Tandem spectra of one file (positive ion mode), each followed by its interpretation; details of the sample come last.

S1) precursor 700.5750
264.2694 (349) (C18H34N+) | 282.2789 (35) | 502.5007 (124) | 520.5102 (442) (C34H66NO2+) | 538.5227 (64) | 682.5655 (1000) | 700.5763 (515) (C40H78NO8+ (precursor))
Level 3: HexCer 18:1;O2/16:0 | C40H77NO8 | [M+H]+. RT = 6.1 min

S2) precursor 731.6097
86.0967 (32) (C5H12N+) | 124.9991 (76) (C2H6O4P+) | 184.0722 (729) (C5H15NO4P+) | 184.8549 (40) | 184.9610 (49) | 185.1665 (38) | 713.5990 (174) | 729.2764 (78) | 731.6076 (1000) (C41H84N2O6P+ (precursor))
Level 3: SM 36:1;O2 | C41H83N2O6P | [M+H]+. Sum composition; the individual chains are not resolved. RT = 6.5 min

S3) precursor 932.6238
655.5670 (1000) (C43H75O4+) | 915.6058 (139) | 932.6283 (190) (C49H91NO13P+ (precursor))
Likely formula C49H87O13P ([M+NH4]+, ion C49H91NO13P+). Class: Glycerophospholipids. RT = 6.3 min

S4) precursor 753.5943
478.3304 (47) (C24H49NO6P+) | 551.4972 (9) | 570.5220 (102) | 580.5375 (64) | 610.5450 (7) | 612.5211 (7) | 612.5424 (6) | 625.4230 (15) | 627.5478 (6) | 694.5160 (185) (C38H74NNaO6P+) | 735.5966 (6) | 753.5862 (1000) (C41H83N2NaO6P+ (precursor))
[M+Na]+ of SM 36:1;O2, C41H83N2O6P. RT = 6.6 min

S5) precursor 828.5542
623.5027 (14) | 645.4867 (145) | 769.4805 (167) (C43H71NaO8P+) | 828.5551 (1000) (C46H80NNaO8P+ (precursor))
Likely formula C46H80NO8P ([M+Na]+, ion C46H80NNaO8P+). Class: Glycerophospholipids. RT = 6.2 min

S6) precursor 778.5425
339.2919 (38) | 341.2950 (34) | 385.2905 (35) (C29H37+) | 387.2733 (36) | 388.2837 (22) | 392.2888 (28) | 593.5554 (83) (C41H71NO+•) | 603.5473 (51) (C43H71O+) | 605.5324 (27) | 605.5521 (104) | 605.5762 (41) | 606.5628 (25) | 637.5186 (722) (C42H69O4+) | 778.5497 (1000)
PE 39:6, C44H76NO8P, [M+H]+; phosphatidylethanolamine by its class-specific fragments. RT = 6.6 min

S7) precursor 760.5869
86.0964 (11) (C5H12N+) | 124.9989 (25) (C2H6O4P+) | 184.0717 (198) (C9H12O4+•) | 184.8569 (16) | 184.9642 (6) | 185.0641 (21) | 185.1674 (7) | 478.3307 (7) | 496.3419 (23) (C24H51NO7P+) | 504.3472 (10) | 522.3582 (7) | 577.5202 (10) | 758.1635 (72) | 760.5865 (1000) (C42H83NO8P+ (precursor))
phosphatidylcholine; PC 34:1; C42H82NO8P; [M+H]+. RT = 6.7 min

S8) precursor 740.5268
313.2747 (101) (C19H37O3+) | 599.5057 (1000) (C39H67O4+) | 740.5253 (639) (C41H75NO8P+ (precursor))
Ion formula C41H75NO8P+; adduct and structure open. Class: Glycerophospholipids. RT = 6.4 min

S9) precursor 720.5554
184.0733 (303) (C5H15NO4P+) | 577.5224 (544) | 703.5297 (39) (C39H76O8P+) | 720.5588 (1000) (C39H79NO8P+ (precursor))
Fragments are those of a phosphatidylcholine. Mass fits PC 31:0, C39H78NO8P, as [M+H]+. Only the total of carbons and double bonds is known. RT = 6.3 min

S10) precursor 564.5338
224.2392 (12) | 236.2416 (18) | 252.2662 (69) | 264.2679 (358) (C18H34N+) | 282.2778 (47) (C18H36NO+) | 300.2853 (14) | 534.5181 (85) | 546.5273 (231) | 547.3510 (16) | 564.5335 (1000) (C36H70NO3+ (precursor))
Head-group and chain ions give ceramide: Cer 18:1;O2/18:1, C36H69NO3, [M+H]+. RT = 6.6 min

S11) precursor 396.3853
310.3469 (445) (C21H44N+) | 336.3609 (36) (C23H46N+) | 340.3598 (21) | 354.3735 (281) (C23H48NO+) | 396.3850 (1000) (C25H50NO2+ (precursor))
Ion formula C25H50NO2+; adduct and structure open. RT = 6.4 min

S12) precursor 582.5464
236.2357 (35) | 252.2683 (83) (C17H34N+) | 264.2670 (412) (C18H34N+) | 282.2770 (48) (C18H36NO+) | 534.5321 (113) | 546.5266 (312) (C36H68NO2+) | 564.5358 (1000) (C36H70NO3+) | 582.5490 (179) (C36H72NO4+ (precursor))
[M+H]+ of Cer 36:1;O3, C36H71NO4. RT = 6.6 min

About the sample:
Source: Mus musculus
Treatment: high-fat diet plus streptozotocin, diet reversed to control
Time: 24 weeks of age
Strain: C57BL/6
Material: dorsal root ganglia
Project: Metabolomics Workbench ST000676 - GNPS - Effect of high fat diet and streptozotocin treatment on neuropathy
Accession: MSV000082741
